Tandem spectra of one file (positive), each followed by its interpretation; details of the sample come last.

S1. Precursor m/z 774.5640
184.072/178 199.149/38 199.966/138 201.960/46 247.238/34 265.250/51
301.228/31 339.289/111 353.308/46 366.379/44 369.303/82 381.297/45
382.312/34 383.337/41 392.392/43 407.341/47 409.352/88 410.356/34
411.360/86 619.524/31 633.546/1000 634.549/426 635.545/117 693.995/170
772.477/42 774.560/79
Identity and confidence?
Composition C42H81NO9P+; not identified further. Eluted at 9.8 min.
Fragment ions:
774.560 precursor
633.546 C40H73O5+
339.289 C21H39O3+
184.072 C5H15NO4P+

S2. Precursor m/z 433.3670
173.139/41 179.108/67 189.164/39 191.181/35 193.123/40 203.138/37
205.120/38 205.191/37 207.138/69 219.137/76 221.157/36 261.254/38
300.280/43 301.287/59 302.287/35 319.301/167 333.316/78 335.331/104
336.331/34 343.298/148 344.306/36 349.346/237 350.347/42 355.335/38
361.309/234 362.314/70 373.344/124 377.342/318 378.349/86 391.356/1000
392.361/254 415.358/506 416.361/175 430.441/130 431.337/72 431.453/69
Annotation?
Best ion formula, uncertain: C28H49O3+. Eluted at 9.8 min.
Fragment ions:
415.358 C28H47O2+ loss of H2O
391.356 C26H47O2+ loss of C2H2O
377.342 C25H45O2+ loss of C3H4O
361.309 C24H41O2+ loss of C4H8O
349.346 C24H45O+ loss of C4H4O2
343.298 C24H39O+ loss of C4H10O2
335.331 C23H43O+ loss of C5H6O2
333.316 C23H41O+
219.137 C14H19O2+
207.138 C13H19O2+

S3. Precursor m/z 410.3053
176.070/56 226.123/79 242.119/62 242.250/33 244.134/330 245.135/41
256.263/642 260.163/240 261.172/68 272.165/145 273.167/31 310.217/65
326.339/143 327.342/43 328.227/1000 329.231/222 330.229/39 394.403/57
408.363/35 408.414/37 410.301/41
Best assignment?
Composition C27H40NO2+; not identified further. Eluted at 10.4 min.
Fragment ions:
410.301 precursor
328.227 C21H30NO2+ loss of C6H10
310.217 C21H28NO+
272.165 C17H22NO2+
256.263 C16H34NO+
226.123 C15H16NO+
176.070 C10H10NO2+

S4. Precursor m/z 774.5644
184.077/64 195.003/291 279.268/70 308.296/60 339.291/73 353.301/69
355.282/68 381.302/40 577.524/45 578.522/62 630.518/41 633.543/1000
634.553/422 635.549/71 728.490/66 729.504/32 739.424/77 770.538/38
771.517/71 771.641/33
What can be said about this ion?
Composition C42H81NO9P+; not identified further. Eluted at 12.1 min.
Fragment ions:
634.553 C36H77NO5P+
633.543 C40H73O5+
355.282 C21H39O4+
308.296 C20H38NO+
279.268 C19H35O+
184.077 C12H10NO+

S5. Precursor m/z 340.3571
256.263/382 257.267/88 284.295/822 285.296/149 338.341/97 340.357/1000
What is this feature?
Ion C22H46NO+, likely [M+H]+ of C22H45NO; structure open. Eluted at 9.4 min.
Fragment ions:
340.357 precursor
284.295 C18H38NO+ loss of C4H8
256.263 C16H34NO+ loss of C6H12

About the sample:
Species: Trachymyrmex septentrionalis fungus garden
MS platform: maXis
This injection: extract: dichloromethane/methanol; material: fungus garden; method: C18 reversed phase, ESI, maXis Q-TOF
Study: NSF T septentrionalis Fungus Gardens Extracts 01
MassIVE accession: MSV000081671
